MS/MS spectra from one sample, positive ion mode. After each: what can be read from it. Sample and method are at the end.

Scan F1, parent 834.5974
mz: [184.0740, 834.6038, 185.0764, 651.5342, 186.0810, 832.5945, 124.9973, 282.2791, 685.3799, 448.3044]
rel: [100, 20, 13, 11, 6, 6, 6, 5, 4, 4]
ion: ["C5H15NO4P+", "C48H85NO8P+ (precursor)", null, null, null, null, null, "C18H36NO+", null, null]
ID: Fragments are those of a phosphatidylcholine. Mass fits PC 40:6, C48H84NO8P, as [M+H]+. Elutes at 9.7 min.

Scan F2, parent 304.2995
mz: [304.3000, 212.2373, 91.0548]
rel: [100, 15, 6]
ion: ["C21H38N+ (precursor)", "C14H30N+ (C7H8 lost)", "C7H7+"]
ID: Benzododecinium, CCCCCCCCCCCC[N+](C)(C)Cc1ccccc1 or a close isomer (C21H38N, [M]+). Likely class: Benzene and substituted derivatives. Confidence 0.95. Elutes at 11.1 min.
Ranked candidates for C21H38N [M]+: Benzododecinium, CCCCCCCCCCCC[N+](C)(C)Cc1ccccc1: 48%; none of these: 52%

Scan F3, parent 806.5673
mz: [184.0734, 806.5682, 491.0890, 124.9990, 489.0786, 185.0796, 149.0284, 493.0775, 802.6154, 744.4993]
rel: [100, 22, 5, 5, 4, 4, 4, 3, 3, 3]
ion: ["C5H15NO4P+", "C46H81NO8P+ (precursor)", null, "C2H6O4P+", null, null, null, null, null, null]
ID: [M+H]+ of PC 38:6, C46H80NO8P (rule-based lipid annotation). Elutes at 9.5 min.

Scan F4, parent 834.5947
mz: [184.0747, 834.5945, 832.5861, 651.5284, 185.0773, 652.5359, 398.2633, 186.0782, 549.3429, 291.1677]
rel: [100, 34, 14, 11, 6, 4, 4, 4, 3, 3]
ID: [M+H]+ of PC 40:6, C48H84NO8P. Confidence 0.94. Elutes at 10.0 min.

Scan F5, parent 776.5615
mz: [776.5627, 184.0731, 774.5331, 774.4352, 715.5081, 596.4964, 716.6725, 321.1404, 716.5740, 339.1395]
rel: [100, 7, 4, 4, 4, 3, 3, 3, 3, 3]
ion: ["C45H79NO7P+ (precursor)", "C5H15NO4P+", null, null, "C43H72O6P+ (C2H7NO lost)", null, null, null, null, "C24H19O2+"]
ID: The ion is best explained as C45H79NO7P+. Elutes at 11.5 min.

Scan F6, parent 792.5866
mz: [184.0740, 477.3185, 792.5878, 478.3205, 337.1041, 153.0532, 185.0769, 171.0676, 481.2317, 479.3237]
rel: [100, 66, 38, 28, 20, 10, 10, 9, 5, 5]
ion: ["C5H15NO4P+", null, "C46H83NO7P+ (precursor)", null, null, null, null, null, null, null]
ID: Level 3: PC O-38:6 | C46H82NO7P | [M+H]+. Only the total of carbons and double bonds is known. Elutes at 10.3 min.

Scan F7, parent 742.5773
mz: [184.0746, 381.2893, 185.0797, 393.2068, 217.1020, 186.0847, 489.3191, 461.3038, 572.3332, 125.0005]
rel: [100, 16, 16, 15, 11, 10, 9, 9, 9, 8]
ion: [null, null, null, null, "C17H13+", null, null, "C24H46O6P+", null, "C2H6O4P+"]
ID: [M+H]+ of PC O-34:3, C42H80NO7P (rule-based lipid annotation). Only the total of carbons and double bonds is known. Elutes at 10.0 min.

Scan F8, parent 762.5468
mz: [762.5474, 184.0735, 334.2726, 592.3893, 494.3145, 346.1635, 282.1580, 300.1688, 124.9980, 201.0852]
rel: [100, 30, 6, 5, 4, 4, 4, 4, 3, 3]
ion: ["C44H77NO7P+ (precursor)", "C5H15NO4P+", null, null, null, null, null, null, null, null]
ID: ether phosphatidylcholine; PC O-36:7; C44H76NO7P; [M+H]+. Elutes at 11.0 min.

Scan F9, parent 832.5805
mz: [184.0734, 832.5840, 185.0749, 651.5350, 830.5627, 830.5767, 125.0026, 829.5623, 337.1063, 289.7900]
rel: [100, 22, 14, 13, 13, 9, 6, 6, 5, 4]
ion: ["C5H15NO4P+", null, null, null, null, null, null, null, null, null]
ID: Level 3: PC 40:7 | C48H82NO8P | [M+H]+. Elutes at 9.8 min.

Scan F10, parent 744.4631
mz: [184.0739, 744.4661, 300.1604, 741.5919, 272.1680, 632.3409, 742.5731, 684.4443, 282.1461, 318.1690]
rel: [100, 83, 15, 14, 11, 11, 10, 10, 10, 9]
ion: ["C5H15NO4P+", "C42H67NO8P+ (precursor)", "C18H22NO3+", null, null, "C34H51NO8P+", null, null, "C11H25NO5P+", null]
ID: Level 3: PC 34:9 | C42H66NO8P | [M+H]+. Elutes at 10.5 min.

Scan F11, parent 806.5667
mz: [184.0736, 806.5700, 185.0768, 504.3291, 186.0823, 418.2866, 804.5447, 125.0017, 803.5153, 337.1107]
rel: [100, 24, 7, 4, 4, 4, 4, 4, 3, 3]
ion: ["C5H15NO4P+", "C46H81NO8P+ (precursor)", null, null, null, null, null, null, null, null]
ID: phosphatidylcholine; PC 38:6; C46H80NO8P; [M+H]+. Elutes at 9.4 min.

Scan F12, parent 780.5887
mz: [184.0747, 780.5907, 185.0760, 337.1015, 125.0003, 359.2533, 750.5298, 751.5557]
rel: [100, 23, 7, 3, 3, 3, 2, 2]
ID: The ion is C45H83NO7P+. Confidence 0.99. Elutes at 9.8 min.

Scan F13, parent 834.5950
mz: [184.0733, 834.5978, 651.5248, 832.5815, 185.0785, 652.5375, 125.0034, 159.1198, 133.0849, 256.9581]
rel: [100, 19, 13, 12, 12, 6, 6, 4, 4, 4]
ion: ["C5H15NO4P+", "C48H85NO8P+ (precursor)", null, null, null, null, null, null, null, null]
ID: [M+H]+ of PC 40:6, C48H84NO8P. Confidence 0.93. Elutes at 9.7 min.

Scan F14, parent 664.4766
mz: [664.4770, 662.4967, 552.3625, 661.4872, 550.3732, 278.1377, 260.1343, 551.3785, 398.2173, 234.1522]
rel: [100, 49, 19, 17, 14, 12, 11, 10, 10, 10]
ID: No annotation. Elutes at 11.3 min.

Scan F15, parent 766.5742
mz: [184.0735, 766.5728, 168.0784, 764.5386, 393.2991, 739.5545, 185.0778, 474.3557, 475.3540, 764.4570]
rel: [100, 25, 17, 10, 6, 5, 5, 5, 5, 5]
ion: ["C5H15NO4P+", "C44H81NO7P+ (precursor)", "C5H15NO3P+", null, "C24H41O4+", null, null, null, "C26H52O5P+", null]
ID: The ion is C44H81NO7P+. Likely class: Glycerophospholipids. Confidence 0.98. Elutes at 10.4 min.

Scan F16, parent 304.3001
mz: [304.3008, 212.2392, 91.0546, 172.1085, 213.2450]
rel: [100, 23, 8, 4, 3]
ion: ["C21H38N+ (precursor)", "C14H30N+ (C7H8 lost)", "C7H7+", null, null]
ID: Benzododecinium, CCCCCCCCCCCC[N+](C)(C)Cc1ccccc1 or a close isomer (C21H38N, [M]+). Likely class: Benzene and substituted derivatives. Confidence 0.96. Elutes at 12.8 min.
Ranked candidates for C21H38N [M]+: Benzododecinium, CCCCCCCCCCCC[N+](C)(C)Cc1ccccc1: 96%; none of these: 4%

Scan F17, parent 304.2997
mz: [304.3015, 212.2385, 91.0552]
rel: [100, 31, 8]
ion: ["C21H38N+ (precursor)", "C14H30N+ (C7H8 lost)", "C7H7+"]
ID: Benzododecinium, CCCCCCCCCCCC[N+](C)(C)Cc1ccccc1 or a close isomer (C21H38N, [M]+). Likely class: Benzene and substituted derivatives. Confidence 0.96. Elutes at 12.8 min.
Ranked candidates for C21H38N [M]+: Benzododecinium, CCCCCCCCCCCC[N+](C)(C)Cc1ccccc1: 96%; none of these: 4%

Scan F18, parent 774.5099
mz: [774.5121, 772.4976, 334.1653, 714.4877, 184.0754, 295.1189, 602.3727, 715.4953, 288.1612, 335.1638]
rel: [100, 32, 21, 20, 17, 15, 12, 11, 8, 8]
ion: ["C44H73NO8P+ (precursor)", null, null, "C42H69NO6P+ (C2H4O2 lost)", "C12H10NO+", null, null, null, "C17H22NO3+", null]
ID: Level 3: PC 36:8 | C44H72NO8P | [M+H]+. Elutes at 10.8 min.

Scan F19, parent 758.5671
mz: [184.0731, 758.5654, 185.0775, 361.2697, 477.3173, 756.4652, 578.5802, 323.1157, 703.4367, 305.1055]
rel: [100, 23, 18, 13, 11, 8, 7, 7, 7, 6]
ion: ["C5H15NO4P+", "C42H81NO8P+ (precursor)", null, null, null, null, null, null, null, null]
ID: [M+H]+ of PC 34:2, C42H80NO8P (rule-based lipid annotation). Sum composition; the individual chains are not resolved. Elutes at 10.3 min.

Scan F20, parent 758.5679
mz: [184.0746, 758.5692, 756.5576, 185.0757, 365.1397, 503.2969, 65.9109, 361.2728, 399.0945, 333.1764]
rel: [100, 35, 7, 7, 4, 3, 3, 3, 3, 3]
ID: phosphatidylcholine; PC 34:2; C42H80NO8P; [M+H]+. Elutes at 9.8 min.

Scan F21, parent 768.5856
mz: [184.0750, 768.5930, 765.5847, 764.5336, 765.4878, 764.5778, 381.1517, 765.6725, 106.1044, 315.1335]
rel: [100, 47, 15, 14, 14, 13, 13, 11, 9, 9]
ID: Lipid: PC O-36:4 (C44H82NO7P, [M+H]+). Only the total of carbons and double bonds is known. Elutes at 11.6 min.

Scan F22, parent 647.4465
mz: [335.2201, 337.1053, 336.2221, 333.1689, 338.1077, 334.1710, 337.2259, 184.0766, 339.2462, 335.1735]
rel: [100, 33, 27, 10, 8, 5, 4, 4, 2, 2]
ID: The ion is C36H64NaO8+. Confidence 0.98. Elutes at 9.3 min.

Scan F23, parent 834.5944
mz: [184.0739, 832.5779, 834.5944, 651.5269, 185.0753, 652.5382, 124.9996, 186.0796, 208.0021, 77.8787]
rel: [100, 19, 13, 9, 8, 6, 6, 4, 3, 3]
ion: ["C5H15NO4P+", null, "C48H85NO8P+ (precursor)", null, null, null, "C2H6O4P+", null, null, null]
ID: [M+H]+ of PC 40:6, C48H84NO8P. Confidence 0.94. Elutes at 9.9 min.

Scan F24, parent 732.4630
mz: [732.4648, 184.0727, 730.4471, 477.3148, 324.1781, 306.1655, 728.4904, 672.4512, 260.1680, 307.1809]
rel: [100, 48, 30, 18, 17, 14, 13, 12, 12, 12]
ion: ["C41H67NO8P+ (precursor)", "C5H15NO4P+", null, "C28H46O4P+", null, null, null, null, null, null]
ID: Level 4: C41H67NO8P+. Elutes at 10.3 min.

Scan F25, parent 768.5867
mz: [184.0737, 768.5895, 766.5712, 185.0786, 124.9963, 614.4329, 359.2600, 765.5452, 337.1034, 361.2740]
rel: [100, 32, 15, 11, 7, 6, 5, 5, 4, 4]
ion: ["C5H15NO4P+", "C44H83NO7P+ (precursor)", null, null, null, null, "C23H35O3+", null, null, "C23H37O3+"]
ID: [M+H]+ of PC O-36:4, C44H82NO7P (rule-based lipid annotation). Elutes at 11.1 min.

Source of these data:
Organism or sample type: Tunicata
Mass spectrometer: Bruker Maxis qTOF
Preparation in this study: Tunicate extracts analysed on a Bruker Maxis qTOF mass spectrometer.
Study design: Extracts of South African tunicates were profiled by LC-MS/MS for molecular networking. The runs are individual collected specimens with no designed comparison.
Material: tunicate extract
Setting: South Africa marine collection
Method: Bruker Maxis qTOF
Title: South African Tunicate Collection
